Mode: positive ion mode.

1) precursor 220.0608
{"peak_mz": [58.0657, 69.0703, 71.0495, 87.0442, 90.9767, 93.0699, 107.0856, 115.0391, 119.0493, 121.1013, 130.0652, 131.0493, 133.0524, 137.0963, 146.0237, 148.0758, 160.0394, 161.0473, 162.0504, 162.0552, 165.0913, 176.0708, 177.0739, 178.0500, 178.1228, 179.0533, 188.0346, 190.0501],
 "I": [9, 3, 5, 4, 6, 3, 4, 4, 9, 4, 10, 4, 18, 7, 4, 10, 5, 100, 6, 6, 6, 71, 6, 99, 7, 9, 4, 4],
 "ann": ["", "", "", "", "", "", "", "", "C8H7O+ (C3H3NO3 lost)", "", "C9H8N+ (C2H2O4 lost)", "", "C8H7NO+•", "", "", "C9H10NO+ (C2O3 lost)", "C9H6NO2+ (C2H4O2 lost)", "C9H7NO2+•", "", "C9H8NO2+ (C2H2O2 lost)", "", "C10H10NO2+ (CO2 lost)", "", "C9H8NO3+ (C2H2O lost)", "", "", "C10H6NO3+ (CH4O lost)", "C10H8NO3+ (CH2O lost)"]}
Call: Ion formula C11H10NO4+; adduct and structure open. Confidence 0.99. Observed at 99 s.

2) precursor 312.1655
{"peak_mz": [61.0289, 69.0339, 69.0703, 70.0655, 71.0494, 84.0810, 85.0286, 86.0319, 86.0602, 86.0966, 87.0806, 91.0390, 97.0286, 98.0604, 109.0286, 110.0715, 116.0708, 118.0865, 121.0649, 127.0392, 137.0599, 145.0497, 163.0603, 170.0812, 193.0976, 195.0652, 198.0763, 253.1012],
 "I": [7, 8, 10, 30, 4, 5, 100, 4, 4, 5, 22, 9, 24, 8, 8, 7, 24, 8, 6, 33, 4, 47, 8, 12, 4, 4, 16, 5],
 "ann": ["C2H5O2+", "C4H5O+", "C5H9+", "", "C4H7O+", "", "C4H5O2+", "", "", "", "C5H11O+", "C3H7O3+", "C5H5O2+", "", "C6H5O2+", "", "", "", "C8H9O+ (C4H17NO7 lost)", "C6H7O3+ (C6H19NO5 lost)", "C8H9O2+ (C4H17NO6 lost)", "C6H9O4+ (C6H17NO4 lost)", "C6H11O5+ (C6H15NO3 lost)", "C8H12NO3+ (C4H14O5 lost)", "", "C10H11O4+ (C2H15NO4 lost)", "C9H12NO4+ (C3H14O4 lost)", ""]}
Call: Ion formula C12H26NO8+; adduct and structure open. Confidence 1.00. Observed at 99 s.

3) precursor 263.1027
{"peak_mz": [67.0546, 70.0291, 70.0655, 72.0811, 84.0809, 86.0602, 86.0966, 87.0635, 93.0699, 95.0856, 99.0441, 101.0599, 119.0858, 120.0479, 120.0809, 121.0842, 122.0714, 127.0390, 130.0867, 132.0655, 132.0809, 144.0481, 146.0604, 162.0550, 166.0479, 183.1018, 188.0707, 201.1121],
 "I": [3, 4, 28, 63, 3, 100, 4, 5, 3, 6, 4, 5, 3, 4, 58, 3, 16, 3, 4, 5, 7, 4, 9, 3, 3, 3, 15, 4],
 "ann": ["", "C3H4NO+ (C10H11NO3 lost)", "C4H8N+ (C9H7NO4 lost)", "C4H10N+ (C9H5NO4 lost)", "", "C4H8NO+ (C9H7NO3 lost)", "", "", "", "C7H11+ (C6H4N2O4 lost)", "C5H7O2+ (C8H8N2O2 lost)", "C5H9O2+ (C8H6N2O2 lost)", "", "", "C8H10N+ (C5H5NO4 lost)", "", "", "", "", "C5H10NO3+ (C8H5NO lost)", "C9H10N+ (C4H5NO4 lost)", "", "C9H8NO+ (C4H7NO3 lost)", "", "", "", "C11H10NO2+ (C2H5NO2 lost)", ""]}
Call: Ion C13H15N2O4+, likely [M+H]+ of C13H14N2O4; structure open. Confidence 0.80. Observed at 100 s.

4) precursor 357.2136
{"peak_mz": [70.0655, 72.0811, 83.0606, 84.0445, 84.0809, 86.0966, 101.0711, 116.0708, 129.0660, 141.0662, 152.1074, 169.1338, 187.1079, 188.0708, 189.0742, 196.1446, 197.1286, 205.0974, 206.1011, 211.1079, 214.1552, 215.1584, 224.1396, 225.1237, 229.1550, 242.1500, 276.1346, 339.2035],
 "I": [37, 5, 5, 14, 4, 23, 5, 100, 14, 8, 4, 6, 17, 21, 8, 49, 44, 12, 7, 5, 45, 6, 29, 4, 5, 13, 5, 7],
 "ann": ["C4H8N+", "C4H10N+", "C4H7N2+", "C4H6NO+", "C5H10N+", "C5H12N+", "C4H9N2O+", "C5H10NO2+", "C5H9N2O2+", "C6H9N2O2+", "C9H14NO+", "C9H17N2O+ (C7H12N2O4 lost)", "C8H15N2O3+ (C8H14N2O2 lost)", "C11H10NO2+ (C5H19N3O3 lost)", "", "C10H18N3O+ (C6H11NO4 lost)", "C10H17N2O2+ (C6H12N2O3 lost)", "", "", "C10H15N2O3+ (C6H14N2O2 lost)", "C10H20N3O2+ (C6H9NO3 lost)", "", "C11H18N3O2+ (C5H11NO3 lost)", "C11H17N2O3+ (C5H12N2O2 lost)", "C11H21N2O3+ (C5H8N2O2 lost)", "C11H20N3O3+ (C5H9NO2 lost)", "C14H18N3O3+ (C2H11NO2 lost)", "C16H27N4O4+ (H2O lost)"]}
Call: Ion C16H29N4O5+, likely [M+H]+ of C16H28N4O5; structure open. Likely class: Carboxylic acids and derivatives. Confidence 0.96. Observed at 100 s.
Candidates for C16H28N4O5 [M+H]+, with the chance of each: Gln-Leu-Pro, CC(C)CC(NC(=O)C(N)CCC(N)=O)C(=O)N1CCCC1C(=O)O, p=0.46; Gln-Ile-Pro, CCC(C)C(NC(=O)C(N)CCC(N)=O)C(=O)N1CCCC1C(=O)O, p=0.12; none of these, p=0.42

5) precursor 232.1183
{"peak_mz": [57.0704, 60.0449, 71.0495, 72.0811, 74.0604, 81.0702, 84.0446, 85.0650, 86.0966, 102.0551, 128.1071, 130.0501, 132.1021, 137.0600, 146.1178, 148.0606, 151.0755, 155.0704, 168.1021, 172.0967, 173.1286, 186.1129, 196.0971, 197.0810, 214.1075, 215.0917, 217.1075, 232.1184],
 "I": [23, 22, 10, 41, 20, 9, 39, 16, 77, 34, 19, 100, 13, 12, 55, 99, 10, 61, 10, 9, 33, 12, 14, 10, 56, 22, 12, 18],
 "ann": ["C4H9+ (C6H9NO5 lost)", "C2H6NO+ (C8H12O4 lost)", "C4H7O+ (C6H11NO4 lost)", "C4H10N+ (C6H8O5 lost)", "C3H8NO+ (C7H10O4 lost)", "C6H9+ (C4H9NO5 lost)", "C4H6NO+ (C6H12O4 lost)", "C5H9O+ (C5H9NO4 lost)", "C5H12N+ (C5H6O5 lost)", "C4H8NO2+ (C6H10O3 lost)", "C7H14NO+ (C3H4O4 lost)", "C5H8NO3+ (C5H10O2 lost)", "C6H14NO2+ (C4H4O3 lost)", "C8H9O2+ (C2H9NO3 lost)", "C7H16NO2+ (C3H2O3 lost)", "C5H10NO4+ (C5H8O lost)", "C9H11O2+ (CH7NO3 lost)", "C8H11O3+ (C2H7NO2 lost)", "C9H14NO2+ (CH2O2 + H2O lost)", "C8H14NO3+ (C2H4O2 lost)", "", "C9H16NO3+ (CH2O2 lost)", "C10H14NO3+ (2 H2O lost)", "C10H13O4+ (H2O + NH3 lost)", "C10H16NO4+ (H2O lost)", "C10H15O5+ (NH3 lost)", "", "C10H18NO5+ precursor"]}
Call: Ion C10H18NO5+, likely [M+H]+ of C10H17NO5; structure open. Confidence 0.99. Observed at 100 s.
Candidates for C10H17NO5 [M+H]+, with the chance of each: CC(C)CC(=O)NC(CCC(=O)O)C(=O)O, p=0.11; none of these, p=0.89

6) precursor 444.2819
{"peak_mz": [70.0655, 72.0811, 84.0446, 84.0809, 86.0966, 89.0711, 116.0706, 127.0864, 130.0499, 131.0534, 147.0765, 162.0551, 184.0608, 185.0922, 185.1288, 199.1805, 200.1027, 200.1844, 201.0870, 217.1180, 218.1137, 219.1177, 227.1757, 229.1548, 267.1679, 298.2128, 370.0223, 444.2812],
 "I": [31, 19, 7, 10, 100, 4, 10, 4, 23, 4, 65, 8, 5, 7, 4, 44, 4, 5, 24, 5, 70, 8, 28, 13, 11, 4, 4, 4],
 "ann": ["C4H8N+", "C4H10N+", "C4H6NO+", "C5H10N+", "C5H12N+", "", "C5H10NO2+", "", "C5H8NO3+", "", "C5H11N2O3+", "C9H8NO2+", "C8H10NO4+", "C8H13N2O3+", "", "C11H23N2O+", "C8H14N3O3+", "", "C8H13N2O4+", "C9H17N2O4+", "C8H16N3O4+", "", "C12H23N2O2+", "C11H21N2O3+", "", "C15H28N3O3+ (C5H10N2O3 lost)", "", "C20H38N5O6+ precursor"]}
Call: Ion C20H38N5O6+, likely [M+H]+ of C20H37N5O6; structure open. Confidence 0.97. Observed at 101 s.

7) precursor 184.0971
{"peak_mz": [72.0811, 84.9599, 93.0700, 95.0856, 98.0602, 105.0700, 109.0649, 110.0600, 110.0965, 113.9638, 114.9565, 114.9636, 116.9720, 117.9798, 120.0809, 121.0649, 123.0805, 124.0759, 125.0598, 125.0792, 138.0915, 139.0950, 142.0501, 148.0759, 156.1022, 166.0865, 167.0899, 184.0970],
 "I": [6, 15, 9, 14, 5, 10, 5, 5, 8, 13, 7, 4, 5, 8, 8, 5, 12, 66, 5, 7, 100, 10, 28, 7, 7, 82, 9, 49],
 "ann": ["C4H10N+ (C5H4O3 lost)", "", "C7H9+ (C2H5NO3 lost)", "C7H11+ (C2H3NO3 lost)", "C5H8NO+ (C4H6O2 lost)", "C8H9+ (CH5NO3 lost)", "C7H9O+ (C2H5NO2 lost)", "C6H8NO+ (C3H6O2 lost)", "C7H12N+ (C2H2O3 lost)", "", "", "", "", "", "C8H10N+ (CH2O2 + H2O lost)", "C8H9O+ (CH5NO2 lost)", "C8H11O+ (CH3NO2 lost)", "C7H10NO+ (C2H4O2 lost)", "C7H9O2+ (C2H5NO lost)", "", "C8H12NO+ (CH2O2 lost)", "", "C6H8NO3+ (C3H6 lost)", "C9H10NO+ (2 H2O lost)", "C8H14NO2+ (CO lost)", "C9H12NO2+ (H2O lost)", "", "C9H14NO3+ precursor"]}
Call: Ion C9H14NO3+, likely [M+H]+ of C9H13NO3; structure open. Confidence 0.84. Observed at 101 s.
Candidates for C9H13NO3 [M+H]+, with the chance of each: CC1(C)OC(=O)C2C(=O)NCCC21, p=0.07; O=C(O)CC12CCCN1C(=O)CC2 (in silico), p=0.04; none of these, p=0.89

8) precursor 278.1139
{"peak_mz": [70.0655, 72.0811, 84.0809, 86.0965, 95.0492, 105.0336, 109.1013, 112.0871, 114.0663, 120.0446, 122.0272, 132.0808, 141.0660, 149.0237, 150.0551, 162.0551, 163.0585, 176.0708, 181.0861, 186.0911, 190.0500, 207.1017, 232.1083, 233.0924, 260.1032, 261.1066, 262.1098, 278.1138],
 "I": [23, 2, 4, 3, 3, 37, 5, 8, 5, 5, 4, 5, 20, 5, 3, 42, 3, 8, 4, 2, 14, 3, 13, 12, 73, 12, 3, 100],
 "ann": ["C4H8N+", "", "C5H10N+ (C8H6N2O4 lost)", "", "", "C7H5O+ (C6H11N3O3 lost)", "C8H13+ (C5H3N3O4 lost)", "C5H10N3+ (C8H6O4 lost)", "C4H8N3O+ (C9H8O3 lost)", "C7H6NO+ (C6H10N2O3 lost)", "", "C9H10N+ (C4H6N2O4 lost)", "C6H9N2O2+ (C7H7NO2 lost)", "C8H5O3+ (C5H11N3O lost)", "C8H8NO2+ (C5H8N2O2 lost)", "C9H8NO2+ (C4H8N2O2 lost)", "", "C10H10NO2+ (C3H6N2O2 lost)", "C10H13O3+ (C3H3N3O lost)", "", "C10H8NO3+ (C3H8N2O lost)", "", "C12H14N3O2+ (CH2O2 lost)", "C12H13N2O3+ (CH3NO lost)", "C13H14N3O3+ (H2O lost)", "", "", "C13H16N3O4+ precursor"]}
Call: Ion formula C13H16N3O4+; adduct and structure open. Confidence 0.94. Observed at 104 s.

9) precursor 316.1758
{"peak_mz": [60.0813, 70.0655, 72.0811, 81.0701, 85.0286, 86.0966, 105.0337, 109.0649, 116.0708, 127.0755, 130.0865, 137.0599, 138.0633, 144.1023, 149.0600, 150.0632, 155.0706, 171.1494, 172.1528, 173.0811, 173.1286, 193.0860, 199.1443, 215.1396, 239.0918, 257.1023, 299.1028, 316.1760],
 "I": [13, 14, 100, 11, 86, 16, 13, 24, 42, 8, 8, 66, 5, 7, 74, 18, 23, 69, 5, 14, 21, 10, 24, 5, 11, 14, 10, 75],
 "ann": ["C3H10N+", "C4H8N+", "C4H10N+", "C6H9+", "C4H5O2+", "C5H12N+", "C7H5O+", "C7H9O+", "C5H10NO2+", "C7H11O2+ (C8H15NO4 lost)", "C6H12NO2+ (C9H14O4 lost)", "C8H9O2+ (C7H17NO4 lost)", "", "C7H14NO2+ (C8H12O4 lost)", "C9H9O2+ (C6H17NO4 lost)", "", "C8H11O3+ (C7H15NO3 lost)", "", "", "C8H13O4+ (C7H13NO2 lost)", "", "", "", "", "C12H15O5+ (C3H11NO lost)", "C12H17O6+ (C3H9N lost)", "", "C15H26NO6+ precursor"]}
Call: Fragments are those of a acylcarnitine. Mass fits CAR 8:2;O2, C15H25NO6, as [M+H]+. Observed at 105 s.

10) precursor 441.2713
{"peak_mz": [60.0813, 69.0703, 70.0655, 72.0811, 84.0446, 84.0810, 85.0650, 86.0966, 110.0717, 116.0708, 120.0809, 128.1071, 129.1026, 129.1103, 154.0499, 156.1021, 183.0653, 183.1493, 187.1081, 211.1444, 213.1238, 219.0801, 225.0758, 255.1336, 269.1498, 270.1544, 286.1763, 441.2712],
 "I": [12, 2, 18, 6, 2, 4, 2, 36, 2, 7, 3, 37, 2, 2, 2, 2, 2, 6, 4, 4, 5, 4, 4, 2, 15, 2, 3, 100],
 "ann": ["C3H10N+", "C5H9+", "C4H8N+", "C4H10N+", "C4H6NO+", "C5H10N+", "C5H9O+", "C5H12N+", "C5H8N3+", "C5H10NO2+", "C8H10N+", "C7H14NO+", "C6H13N2O+", "", "C7H8NO3+", "C8H14NO2+", "C9H11O4+", "C10H19N2O+", "C8H15N2O3+", "C11H19N2O2+", "C10H17N2O3+", "C16H11O+", "C11H13O5+", "C12H19N2O4+ (C9H18N2O2 lost)", "C13H21N2O4+ (C8H16N2O2 lost)", "", "C13H24N3O4+ (C8H13NO2 lost)", "C21H37N4O6+ precursor"]}
Call: Ion formula C21H37N4O6+; adduct and structure open. Another ion of the same compound would help confirm this. Confidence 0.94. Observed at 106 s.

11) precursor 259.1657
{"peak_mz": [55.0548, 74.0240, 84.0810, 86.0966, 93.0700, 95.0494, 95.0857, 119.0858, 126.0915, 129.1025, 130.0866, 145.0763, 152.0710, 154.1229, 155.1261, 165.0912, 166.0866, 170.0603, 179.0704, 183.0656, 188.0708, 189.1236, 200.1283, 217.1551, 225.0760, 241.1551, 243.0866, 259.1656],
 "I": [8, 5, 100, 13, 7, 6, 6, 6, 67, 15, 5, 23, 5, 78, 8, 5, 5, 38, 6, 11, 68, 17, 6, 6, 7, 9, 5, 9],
 "ann": ["C4H7+", "C2H4NO2+ (C10H19NO2 lost)", "C5H10N+ (C7H13NO4 lost)", "C5H12N+ (C7H11NO4 lost)", "C7H9+ (C5H14N2O4 lost)", "C6H7O+ (C6H16N2O3 lost)", "C7H11+ (C5H12N2O4 lost)", "C9H11+ (C3H12N2O4 lost)", "C7H12NO+ (C5H11NO3 lost)", "C6H13N2O+ (C6H10O3 lost)", "C6H12NO2+ (C6H11NO2 lost)", "C9H9N2+ (C3H14O4 lost)", "", "C9H16NO+ (C3H7NO3 lost)", "", "C10H13O2+ (C2H10N2O2 lost)", "C9H12NO2+ (C3H11NO2 lost)", "", "", "", "", "C8H17N2O3+ (C4H6O lost)", "C10H18NO3+ (C2H5NO lost)", "C10H21N2O3+ (C2H2O lost)", "", "C12H21N2O3+ (H2O lost)", "", "C12H23N2O4+ precursor"]}
Call: Ion C12H23N2O4+, likely [M+H]+ of C12H22N2O4; structure open. Likely class: Carboxylic acids and derivatives. Confidence 0.93. Observed at 107 s.
Candidates for C12H22N2O4 [M+H]+, with the chance of each: CCCC(=O)NCCCCC(NC(C)=O)C(=O)O (in silico), p=0.07; CCCC(=O)NC(CCCCNC(C)=O)C(=O)O (in silico), p=0.05; none of these, p=0.88

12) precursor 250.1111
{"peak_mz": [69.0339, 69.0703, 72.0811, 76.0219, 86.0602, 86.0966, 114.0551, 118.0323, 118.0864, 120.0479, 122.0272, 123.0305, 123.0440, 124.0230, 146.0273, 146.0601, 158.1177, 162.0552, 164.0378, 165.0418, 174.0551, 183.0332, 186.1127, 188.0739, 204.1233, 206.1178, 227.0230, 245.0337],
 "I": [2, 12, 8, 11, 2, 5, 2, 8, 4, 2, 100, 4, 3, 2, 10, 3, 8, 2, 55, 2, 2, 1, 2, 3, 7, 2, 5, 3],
 "ann": ["", "C5H9+ (C5H11NO4S lost)", "C4H10N+ (C6H10O4S lost)", "C2H6NS+ (C8H14O4 lost)", "", "C5H12N+ (C5H8O4S lost)", "", "C4H8NOS+ (C6H12O3 lost)", "C5H12NO2+ (C5H8O2S lost)", "", "C3H8NO2S+ (C7H12O2 lost)", "", "", "", "C5H8NO2S+ (C5H12O2 lost)", "", "C8H16NO2+ (C2H4O2S lost)", "", "C5H10NO3S+ (C5H10O lost)", "", "", "", "", "", "C9H18NO4+ (CH2S lost)", "", "", ""]}
Call: Ion C10H20NO4S+, likely [M+H]+ of C10H19NO4S; structure open. Likely class: Carboxylic acids and derivatives. Confidence 0.94. Observed at 107 s.
Candidates for C10H19NO4S [M+H]+, with the chance of each: N-acetylfelinine*, CC(=O)NC(CSC(C)(C)CCO)C(=O)O, p=0.17; CC(=O)NC(CSCCC(C)(C)O)C(=O)O, p=0.04; none of these, p=0.79

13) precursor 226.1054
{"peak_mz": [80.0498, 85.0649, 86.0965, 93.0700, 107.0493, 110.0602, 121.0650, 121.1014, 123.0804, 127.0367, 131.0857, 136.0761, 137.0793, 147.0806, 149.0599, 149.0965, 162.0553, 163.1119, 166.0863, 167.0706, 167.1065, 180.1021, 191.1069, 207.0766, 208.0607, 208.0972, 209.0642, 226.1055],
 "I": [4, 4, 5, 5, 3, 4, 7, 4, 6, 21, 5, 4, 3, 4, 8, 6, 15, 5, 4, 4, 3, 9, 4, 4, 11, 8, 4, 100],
 "ann": ["C5H6N+ (C4H11NaO4 lost)", "C5H9O+ (C4H8NNaO3 lost)", "C5H12N+ (C4H5NaO4 lost)", "C7H9+ (C2H8NNaO4 lost)", "C7H7O+ (C2H10NNaO3 lost)", "C6H8NO+ (C3H9NaO3 lost)", "C8H9O+ (CH8NNaO3 lost)", "", "C8H11O+ (CH6NNaO3 lost)", "C4H8NaO3+ (C5H9NO lost)", "", "C8H10NO+ (CH7NaO3 lost)", "", "", "C9H9O2+ (H8NNaO2 lost)", "", "", "", "C9H12NO2+ (H5NaO2 lost)", "C9H11O3+ (H6NNaO lost)", "", "", "", "", "", "", "", "C9H17NNaO4+ precursor"]}
Call: Ion C9H17NNaO4+, likely [M+Na]+ of C9H17NO4; structure open. Likely class: Carboxylic acids and derivatives. Another ion of the same compound would help confirm this. Confidence 0.92. Observed at 108 s.

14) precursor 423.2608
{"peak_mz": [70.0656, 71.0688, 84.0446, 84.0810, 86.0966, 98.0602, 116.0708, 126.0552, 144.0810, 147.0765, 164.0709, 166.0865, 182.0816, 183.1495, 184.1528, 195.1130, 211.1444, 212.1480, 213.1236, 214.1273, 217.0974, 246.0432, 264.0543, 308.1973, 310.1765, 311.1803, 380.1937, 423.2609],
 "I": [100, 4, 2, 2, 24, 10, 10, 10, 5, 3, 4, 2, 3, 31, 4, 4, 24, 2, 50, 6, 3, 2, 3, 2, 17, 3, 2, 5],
 "ann": ["C4H8N+", "", "", "", "C5H12N+", "C5H8NO+", "C5H10NO2+", "C6H8NO2+", "C10H10N+", "", "C9H10NO2+", "", "", "C10H19N2O+", "", "", "C11H19N2O2+", "", "C10H17N2O3+", "", "", "", "", "", "C15H24N3O4+ (C6H11NO lost)", "", "", "C21H35N4O5+ precursor"]}
Call: Ion C21H35N4O5+, likely [M+H]+ of C21H34N4O5; structure open. Likely class: Polypeptides. Confidence 1.00. Observed at 108 s.
Candidates for C21H34N4O5 [M+H]+, with the chance of each: CC(C)CC(N)C(=O)N1CCCC1C(=O)N1CCCC1C(=O)N1CCCC1C(=O)O (in silico), p=0.08; CCC(C)C(N)C(=O)N1CCCC1C(=O)N1CCCC1C(=O)N1CCCC1C(=O)O (in silico), p=0.06; none of these, p=0.86

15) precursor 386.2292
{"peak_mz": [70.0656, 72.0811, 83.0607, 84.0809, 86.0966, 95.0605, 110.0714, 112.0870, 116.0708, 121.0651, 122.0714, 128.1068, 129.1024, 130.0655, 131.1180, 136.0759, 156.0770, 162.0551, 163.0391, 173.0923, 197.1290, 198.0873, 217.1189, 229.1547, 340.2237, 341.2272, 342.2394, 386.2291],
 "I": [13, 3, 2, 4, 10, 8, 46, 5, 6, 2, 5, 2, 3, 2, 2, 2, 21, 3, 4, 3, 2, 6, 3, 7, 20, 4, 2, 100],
 "ann": ["C4H8N+", "C4H10N+", "C4H7N2+", "C5H10N+", "C5H12N+", "C5H7N2+", "C5H8N3+", "C5H10N3+", "C5H10NO2+", "C8H9O+", "C6H8N3+", "C7H14NO+", "C6H13N2O+", "", "", "", "C6H10N3O2+", "C9H8NO2+", "C9H7O3+", "C7H13N2O3+", "", "C8H12N3O3+ (C10H20O3 lost)", "C9H17N2O4+ (C9H15NO2 lost)", "C11H21N2O3+ (C7H11NO3 lost)", "C17H30N3O4+ (CH2O2 lost)", "", "C17H32N3O4+ (CO2 lost)", "C18H32N3O6+ precursor"]}
Call: Best ion formula, uncertain: C18H32N3O6+. Confidence 0.74. Observed at 108 s.

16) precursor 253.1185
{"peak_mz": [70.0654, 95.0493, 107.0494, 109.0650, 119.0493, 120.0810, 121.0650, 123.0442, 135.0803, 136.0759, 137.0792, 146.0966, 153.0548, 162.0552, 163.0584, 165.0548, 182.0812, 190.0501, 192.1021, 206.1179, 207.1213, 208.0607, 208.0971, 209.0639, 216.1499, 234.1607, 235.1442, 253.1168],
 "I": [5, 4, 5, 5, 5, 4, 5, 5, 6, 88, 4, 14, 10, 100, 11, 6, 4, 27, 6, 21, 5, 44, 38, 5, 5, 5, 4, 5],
 "ann": ["C4H8N+ (C8H9NO4 lost)", "", "C7H7O+ (C5H10N2O3 lost)", "C7H9O+ (C5H8N2O3 lost)", "C8H7O+ (C4H10N2O3 lost)", "", "C8H9O+ (C4H8N2O3 lost)", "C7H7O2+ (C5H10N2O2 lost)", "C9H11O+ (C3H6N2O3 lost)", "C8H10NO+ (C4H7NO3 lost)", "", "C10H12N+ (C2H5NO4 lost)", "C8H9O3+ (C4H8N2O lost)", "C9H8NO2+ (C3H9NO2 lost)", "", "C9H9O3+ (C3H8N2O lost)", "C9H12NO3+ (C3H5NO lost)", "C10H8NO3+ (C2H9NO lost)", "C11H14NO2+ (CH3NO2 lost)", "", "", "C10H10NO4+ (C2H7N lost)", "C11H14NO3+ (CH3NO lost)", "", "", "", "", "C12H17N2O4+ precursor"]}
Call: Ion formula C12H17N2O4+; adduct and structure open. Confidence 0.99. Observed at 109 s.

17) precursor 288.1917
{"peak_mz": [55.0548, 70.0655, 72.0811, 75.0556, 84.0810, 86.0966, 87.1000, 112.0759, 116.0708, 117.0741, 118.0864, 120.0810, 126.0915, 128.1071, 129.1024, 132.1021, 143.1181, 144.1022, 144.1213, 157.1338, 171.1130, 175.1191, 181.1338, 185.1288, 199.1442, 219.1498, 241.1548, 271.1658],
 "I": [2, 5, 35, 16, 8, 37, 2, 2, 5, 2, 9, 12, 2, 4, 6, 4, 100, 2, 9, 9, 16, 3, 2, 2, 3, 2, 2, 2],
 "ann": ["", "C4H8N+", "C4H10N+", "C2H7N2O+", "C5H10N+", "C5H12N+", "", "", "C5H10NO2+ (C8H16N2O2 lost)", "", "C5H12NO2+ (C8H14N2O2 lost)", "C8H10N+ (C5H16N2O4 lost)", "", "", "C6H13N2O+ (C7H13NO3 lost)", "C6H14NO2+ (C7H12N2O2 lost)", "C7H15N2O+ (C6H11NO3 lost)", "", "", "C8H17N2O+ (C5H9NO3 lost)", "C8H15N2O2+ (C5H11NO2 lost)", "", "", "", "", "", "", ""]}
Call: Ion C13H26N3O4+, likely [M+H]+ of C13H25N3O4; structure open. Confidence 0.96. Observed at 112 s.
Candidates for C13H25N3O4 [M+H]+, with the chance of each: Gly-Ile-Val, CCC(C)C(NC(=O)CN)C(=O)NC(C(=O)O)C(C)C, p=0.23; Gly-Leu-Val, CC(C)CC(NC(=O)CN)C(=O)NC(C(=O)O)C(C)C, p=0.07; none of these, p=0.70

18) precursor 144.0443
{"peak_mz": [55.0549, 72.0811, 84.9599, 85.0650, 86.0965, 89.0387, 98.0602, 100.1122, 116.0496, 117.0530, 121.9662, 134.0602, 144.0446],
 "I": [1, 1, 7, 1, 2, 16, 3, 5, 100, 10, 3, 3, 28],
 "ann": ["", "", "", "", "", "C7H5+ (C2HNO lost)", "", "", "C8H6N+ (CO lost)", "", "", "", "C9H6NO+ precursor"]}
Call: Ion formula C9H6NO+; adduct and structure open. Confidence 0.98. Observed at 112 s.
Candidates for C9H7NO2 [M+H-H2O]+, with the chance of each: Indole-2-carboxylic acid, O=C(O)c1cc2ccccc2[nH]1, p=0.10; 2-(Cyanomethyl)benzoic acid, N#CCc1ccccc1C(=O)O, p=0.03; none of these, p=0.87

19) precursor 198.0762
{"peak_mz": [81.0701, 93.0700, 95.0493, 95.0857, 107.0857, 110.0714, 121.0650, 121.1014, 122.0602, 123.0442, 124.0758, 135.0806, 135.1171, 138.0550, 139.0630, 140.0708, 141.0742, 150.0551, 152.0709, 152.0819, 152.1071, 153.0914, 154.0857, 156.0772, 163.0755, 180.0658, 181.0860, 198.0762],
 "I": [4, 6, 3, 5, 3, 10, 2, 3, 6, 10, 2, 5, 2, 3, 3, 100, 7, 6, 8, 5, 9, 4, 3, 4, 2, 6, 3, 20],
 "ann": ["", "C7H9+ (C2H3NO4 lost)", "", "C7H11+ (C2HNO4 lost)", "", "", "", "", "C7H8NO+ (C2H4O3 lost)", "C7H7O2+ (C2H5NO2 lost)", "", "", "", "", "", "C7H10NO2+ (C2H2O2 lost)", "", "C8H8NO2+ (CH4O2 lost)", "C8H10NO2+ (CH2O2 lost)", "", "", "", "", "", "", "C9H10NO3+ (H2O lost)", "", "C9H12NO4+ precursor"]}
Call: Ion C9H12NO4+, likely [M+H]+ of C9H11NO4; structure open. Confidence 0.91. Observed at 117 s.
Candidates for C9H11NO4 [M+H]+, with the chance of each: 2-hydroxy-N-(2-hydroxy-4-methoxyphenyl)acetamide, COc1ccc(NC(=O)CO)c(O)c1, p=0.15; COc1ccc(O)c(NC(=O)CO)c1 (in silico), p=0.03; none of these, p=0.82

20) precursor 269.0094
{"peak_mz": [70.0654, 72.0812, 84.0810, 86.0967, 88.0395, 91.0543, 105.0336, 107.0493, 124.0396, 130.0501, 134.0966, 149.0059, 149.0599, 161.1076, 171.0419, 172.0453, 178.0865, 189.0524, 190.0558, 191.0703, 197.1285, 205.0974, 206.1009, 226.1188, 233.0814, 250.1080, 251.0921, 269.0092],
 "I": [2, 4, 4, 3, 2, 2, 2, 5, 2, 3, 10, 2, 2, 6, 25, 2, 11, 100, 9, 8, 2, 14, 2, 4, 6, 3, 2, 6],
 "ann": ["", "", "", "", "", "", "", "C7H7O+ (C2H3NaO5S lost)", "", "", "", "", "", "", "C9H8NaO2+ (H2O4S lost)", "", "", "C9H10NaO3+ (SO3 lost)", "", "", "", "", "", "", "", "", "", "C9H10NaO6S+ precursor"]}
Call: Ion C9H10NaO6S+, likely [M+Na]+ of C9H10O6S; structure open. Confidence 0.94. Observed at 119 s.

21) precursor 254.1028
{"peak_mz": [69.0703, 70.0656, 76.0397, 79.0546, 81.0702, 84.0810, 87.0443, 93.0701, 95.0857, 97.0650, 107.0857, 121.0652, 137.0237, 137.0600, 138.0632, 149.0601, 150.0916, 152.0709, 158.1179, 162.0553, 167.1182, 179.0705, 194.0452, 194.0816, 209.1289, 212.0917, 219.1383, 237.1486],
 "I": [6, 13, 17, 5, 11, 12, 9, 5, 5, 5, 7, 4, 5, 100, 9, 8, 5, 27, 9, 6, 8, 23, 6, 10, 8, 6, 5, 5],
 "ann": ["C5H9+ (C7H7NO5 lost)", "C4H8N+ (C8H8O5 lost)", "C2H6NO2+ (C10H10O3 lost)", "C6H7+ (C6H9NO5 lost)", "C6H9+ (C6H7NO5 lost)", "C5H10N+ (C7H6O5 lost)", "C4H7O2+ (C8H9NO3 lost)", "C7H9+ (C5H7NO5 lost)", "C7H11+ (C5H5NO5 lost)", "C6H9O+ (C6H7NO4 lost)", "C8H11+ (C4H5NO5 lost)", "C8H9O+ (C4H7NO4 lost)", "C7H5O3+ (C5H11NO2 lost)", "C8H9O2+ (C4H7NO3 lost)", "", "C9H9O2+ (C3H7NO3 lost)", "C9H12NO+ (C3H4O4 lost)", "C8H10NO2+ (C4H6O3 lost)", "", "C9H8NO2+ (C3H8O3 lost)", "", "C10H11O3+ (C2H5NO2 lost)", "C9H8NO4+ (C3H8O lost)", "C10H12NO3+ (C2H4O2 lost)", "", "C10H14NO4+ (C2H2O lost)", "", ""]}
Call: Ion C12H16NO5+, likely [M+H]+ of C12H15NO5; structure open. Confidence 0.90. Observed at 119 s.
Candidates for C12H15NO5 [M+H]+, with the chance of each: methyl (2S)-2-acetamido-3-(3,4-dihydroxyphenyl)propanoate, COC(=O)C(Cc1ccc(O)c(O)c1)NC(C)=O, p=0.07; 3-(3,4-dihydroxyphenyl)-2-(propanoylamino)propanoic acid, CCC(=O)NC(Cc1ccc(O)c(O)c1)C(=O)O (in silico), p=0.03; none of these, p=0.90

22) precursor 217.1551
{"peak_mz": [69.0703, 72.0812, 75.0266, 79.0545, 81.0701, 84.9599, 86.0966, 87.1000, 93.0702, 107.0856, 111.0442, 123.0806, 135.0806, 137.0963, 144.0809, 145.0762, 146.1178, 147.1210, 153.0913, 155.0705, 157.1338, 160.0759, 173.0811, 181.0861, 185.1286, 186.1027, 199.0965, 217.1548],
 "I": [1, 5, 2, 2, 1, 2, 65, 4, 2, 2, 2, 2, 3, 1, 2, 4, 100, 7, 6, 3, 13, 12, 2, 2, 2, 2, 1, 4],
 "ann": ["", "C4H10N+ (C6H11NO3 lost)", "", "", "", "", "C5H12N+ (C5H9NO3 lost)", "", "", "", "", "", "", "", "", "", "C7H16NO2+ (C3H5NO lost)", "", "C9H13O2+ (CH8N2O lost)", "", "C8H17N2O+ (C2H4O2 lost)", "", "", "", "", "", "", "C10H21N2O3+ precursor"]}
Call: Ion C10H21N2O3+, likely [M+H]+ of C10H20N2O3; structure open. Likely class: Carboxylic acids and derivatives. Confidence 0.96. Observed at 121 s.

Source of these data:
Sample origin: Mus musculus
Instrument: Q Exactive
Preparation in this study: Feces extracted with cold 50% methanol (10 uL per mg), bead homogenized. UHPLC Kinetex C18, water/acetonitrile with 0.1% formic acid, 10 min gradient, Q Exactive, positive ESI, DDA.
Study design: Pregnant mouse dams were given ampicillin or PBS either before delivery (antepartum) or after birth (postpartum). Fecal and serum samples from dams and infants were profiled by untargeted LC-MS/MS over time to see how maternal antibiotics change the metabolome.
Method: C18 positive mode DDA Q Exactive
Material: feces
Dataset: Maternal Infant Mouse Antibiotics
